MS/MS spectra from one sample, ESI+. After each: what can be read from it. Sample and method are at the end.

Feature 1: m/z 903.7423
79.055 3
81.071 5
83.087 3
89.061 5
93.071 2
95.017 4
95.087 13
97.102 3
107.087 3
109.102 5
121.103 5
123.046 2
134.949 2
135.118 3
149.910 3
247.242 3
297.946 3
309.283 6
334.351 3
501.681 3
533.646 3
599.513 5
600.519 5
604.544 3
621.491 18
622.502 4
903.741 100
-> Tentative composition C57H100NaO6+. Eluted at 414 s.
Peaks:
  903.741 precursor
  621.491 C41H65O4+
  247.242 C18H31+
  121.103 C9H13+
  109.102 C8H13+
  97.102 C7H13+
  95.087 C7H11+
  93.071 C7H9+
  83.087 C6H11+
  81.071 C6H9+
  79.055 C6H7+

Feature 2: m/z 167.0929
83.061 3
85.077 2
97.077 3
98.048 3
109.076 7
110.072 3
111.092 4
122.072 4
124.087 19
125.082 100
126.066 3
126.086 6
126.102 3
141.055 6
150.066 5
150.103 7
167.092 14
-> Ion formula C7H11N4O+; adduct and structure open. Class: Organonitrogen compounds. Eluted at 414 s.
Peaks:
  167.092 precursor
  150.066 C7H8N3O+ loss of NH3
  125.082 C5H9N4+ loss of C2H2O
  124.087 C6H10N3+ loss of HNCO
  109.076 C6H9N2+ loss of CH2N2O

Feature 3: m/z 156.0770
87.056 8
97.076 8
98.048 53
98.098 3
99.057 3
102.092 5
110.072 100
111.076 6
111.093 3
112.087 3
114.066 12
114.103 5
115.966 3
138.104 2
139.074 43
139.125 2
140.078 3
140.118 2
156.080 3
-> C6H10N3O2+; most likely C6H9N3O2 as [M+H]+. No structure assigned. Eluted at 411 s.
Peaks:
  139.074 C6H9N3O+•
  114.066 C4H8N3O+ loss of C2H2O
  110.072 C5H8N3+ loss of CH2O2
  97.076 C5H9N2+ loss of CHNO2
  87.056 C3H7N2O+ loss of C3H3NO

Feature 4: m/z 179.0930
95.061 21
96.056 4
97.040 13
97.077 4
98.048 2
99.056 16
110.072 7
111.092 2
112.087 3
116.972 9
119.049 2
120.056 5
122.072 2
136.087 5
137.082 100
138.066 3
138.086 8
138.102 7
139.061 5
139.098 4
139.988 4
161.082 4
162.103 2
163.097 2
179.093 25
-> Ion formula C8H11N4O+; adduct and structure open. Eluted at 417 s.
Peaks:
  179.093 precursor
  139.061 C5H7N4O+ loss of C3H4
  137.082 C6H9N4+ loss of C2H2O
  136.087 C7H10N3+ loss of HNCO
  120.056 C6H6N3+ loss of C2H5NO
  110.072 C5H8N3+ loss of C3H3NO
  99.056 C4H7N2O+ loss of C4H4N2
  97.077 C5H9N2+ loss of C3H2N2O
  97.040 C4H5N2O+ loss of C4H6N2
  95.061 C5H7N2+ loss of C3H4N2O

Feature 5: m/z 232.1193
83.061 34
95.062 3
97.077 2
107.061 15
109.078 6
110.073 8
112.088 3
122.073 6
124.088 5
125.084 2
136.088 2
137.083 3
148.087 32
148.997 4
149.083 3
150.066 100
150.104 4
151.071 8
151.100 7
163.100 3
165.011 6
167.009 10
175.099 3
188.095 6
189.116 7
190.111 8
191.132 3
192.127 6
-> Ion formula C11H14N5O+; adduct and structure open. Another ion of the same compound would help confirm this. Eluted at 413 s.
Peaks:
  150.066 C7H8N3O+ loss of C4H6N2
  148.087 C8H10N3+ loss of C3H4N2O
  124.088 C6H10N3+ loss of C5H4N2O
  107.061 C6H7N2+ loss of C5H7N3O
  83.061 C4H7N2+ loss of C7H7N3O

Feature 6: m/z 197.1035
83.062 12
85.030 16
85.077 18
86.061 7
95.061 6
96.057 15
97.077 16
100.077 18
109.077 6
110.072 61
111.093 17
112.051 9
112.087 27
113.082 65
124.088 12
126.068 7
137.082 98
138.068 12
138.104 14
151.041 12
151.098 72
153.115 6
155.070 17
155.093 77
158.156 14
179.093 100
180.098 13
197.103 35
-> C8H13N4O2+; most likely C8H12N4O2 as [M+H]+. No structure assigned. Eluted at 414 s.
Peaks:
  197.103 precursor
  179.093 C8H11N4O+ loss of H2O
  155.093 C6H11N4O+ loss of C2H2O
  155.070 C6H9N3O2+•
  153.115 C7H13N4+ loss of CO2
  151.098 C7H11N4+ loss of CH2O2
  137.082 C6H9N4+ loss of C2H4O2
  113.082 C4H9N4+ loss of C4H4O2
  112.087 C5H10N3+ loss of C3H3NO2
  112.051 C4H6N3O+ loss of C4H7NO
  110.072 C5H8N3+ loss of C3H5NO2
  109.077 C6H9N2+ loss of C2H4N2O2
  95.061 C5H7N2+ loss of C3H6N2O2
  86.061 C4H8NO+ loss of C4H5N3O
  83.062 C4H7N2+ loss of C4H6N2O2

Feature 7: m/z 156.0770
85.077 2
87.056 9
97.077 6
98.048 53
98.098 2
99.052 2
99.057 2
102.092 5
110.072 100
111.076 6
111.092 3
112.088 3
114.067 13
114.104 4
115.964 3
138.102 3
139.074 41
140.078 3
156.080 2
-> C6H10N3O2+; most likely C6H9N3O2 as [M+H]+. No structure assigned. Eluted at 417 s.
Peaks:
  139.074 C6H9N3O+•
  114.067 C4H8N3O+ loss of C2H2O
  110.072 C5H8N3+ loss of CH2O2
  97.077 C5H9N2+ loss of CHNO2
  87.056 C3H7N2O+ loss of C3H3NO

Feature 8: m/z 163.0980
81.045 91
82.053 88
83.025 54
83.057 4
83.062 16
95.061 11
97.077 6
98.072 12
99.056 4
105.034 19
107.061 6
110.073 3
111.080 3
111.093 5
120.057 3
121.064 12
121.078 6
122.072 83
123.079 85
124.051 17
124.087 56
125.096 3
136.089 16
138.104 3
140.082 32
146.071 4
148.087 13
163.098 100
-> Ion formula C8H11N4+; adduct and structure open. Eluted at 413 s.
Peaks:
  163.098 precursor
  146.071 C8H8N3+ loss of NH3
  124.087 C6H10N3+ loss of C2HN
  123.079 C6H9N3+•
  122.072 C6H8N3+ loss of C2H3N
  121.064 C6H7N3+•
  107.061 C6H7N2+ loss of C2H4N2
  98.072 C4H8N3+ loss of C4H3N
  95.061 C5H7N2+ loss of C3H4N2
  81.045 C4H5N2+ loss of C4H6N2

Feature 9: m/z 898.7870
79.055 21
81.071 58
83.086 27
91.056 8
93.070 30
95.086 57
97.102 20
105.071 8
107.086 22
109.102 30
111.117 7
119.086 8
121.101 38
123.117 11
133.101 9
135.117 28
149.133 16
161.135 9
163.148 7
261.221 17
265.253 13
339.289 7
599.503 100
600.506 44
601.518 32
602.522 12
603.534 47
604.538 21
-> [M+NH4]+ of TG 54:5, C57H100O6 (rule-based lipid annotation). Eluted at 413 s.
Peaks:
  603.534 C39H71O4+
  599.503 C39H67O4+
  339.289 C21H39O3+
  265.253 C18H33O+
  261.221 C18H29O+
  163.148 C12H19+
  149.133 C11H17+
  135.117 C10H15+
  133.101 C10H13+
  121.101 C9H13+
  119.086 C9H11+
  111.117 C8H15+
  109.102 C8H13+
  107.086 C8H11+
  97.102 C7H13+
  95.086 C7H11+
  93.070 C7H9+
  83.086 C6H11+
  81.071 C6H9+
  79.055 C6H7+

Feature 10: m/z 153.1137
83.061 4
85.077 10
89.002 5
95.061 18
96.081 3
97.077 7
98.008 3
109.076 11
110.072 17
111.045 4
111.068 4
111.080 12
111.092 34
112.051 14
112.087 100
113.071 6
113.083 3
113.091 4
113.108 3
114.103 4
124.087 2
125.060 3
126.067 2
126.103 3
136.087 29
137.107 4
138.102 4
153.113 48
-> Ion formula C7H13N4+; adduct and structure open. Eluted at 418 s.
Peaks:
  153.113 precursor
  136.087 C7H10N3+ loss of NH3
  112.087 C5H10N3+ loss of C2H3N
  111.092 C6H11N2+ loss of CH2N2
  110.072 C5H8N3+ loss of C2H5N
  109.076 C6H9N2+ loss of CH4N2
  97.077 C5H9N2+ loss of C2H4N2
  95.061 C5H7N2+ loss of C2H6N2
  85.077 C4H9N2+ loss of C3H4N2
  83.061 C4H7N2+ loss of C3H6N2

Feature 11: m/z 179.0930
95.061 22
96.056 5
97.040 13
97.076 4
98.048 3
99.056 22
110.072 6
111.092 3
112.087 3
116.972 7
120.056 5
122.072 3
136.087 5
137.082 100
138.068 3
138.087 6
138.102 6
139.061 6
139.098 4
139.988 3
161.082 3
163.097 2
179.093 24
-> Ion formula C8H11N4O+; adduct and structure open. Eluted at 411 s.
Peaks:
  179.093 precursor
  139.061 C5H7N4O+ loss of C3H4
  137.082 C6H9N4+ loss of C2H2O
  136.087 C7H10N3+ loss of HNCO
  120.056 C6H6N3+ loss of C2H5NO
  110.072 C5H8N3+ loss of C3H3NO
  99.056 C4H7N2O+ loss of C4H4N2
  97.040 C4H5N2O+ loss of C4H6N2
  96.056 C4H6N3+ loss of C4H5NO
  95.061 C5H7N2+ loss of C3H4N2O

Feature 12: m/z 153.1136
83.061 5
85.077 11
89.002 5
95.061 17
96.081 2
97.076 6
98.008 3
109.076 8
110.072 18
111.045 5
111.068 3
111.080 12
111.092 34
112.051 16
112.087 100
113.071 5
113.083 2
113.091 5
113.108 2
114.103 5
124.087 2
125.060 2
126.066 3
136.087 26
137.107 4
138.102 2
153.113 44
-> Ion formula C7H13N4+; adduct and structure open. Eluted at 412 s.
Peaks:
  153.113 precursor
  136.087 C7H10N3+ loss of NH3
  114.103 C5H12N3+ loss of C2HN
  112.087 C5H10N3+ loss of C2H3N
  111.092 C6H11N2+ loss of CH2N2
  110.072 C5H8N3+ loss of C2H5N
  109.076 C6H9N2+ loss of CH4N2
  97.076 C5H9N2+ loss of C2H4N2
  95.061 C5H7N2+ loss of C2H6N2
  85.077 C4H9N2+ loss of C3H4N2
  83.061 C4H7N2+ loss of C3H6N2

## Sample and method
Listed for the study as a whole: Homo sapiens, environmental samples
MS platform: Orbitrap (Q-Exactive)
Study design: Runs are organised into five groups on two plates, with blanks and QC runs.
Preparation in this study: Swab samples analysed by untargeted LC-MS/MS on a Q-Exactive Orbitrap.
Material: swab
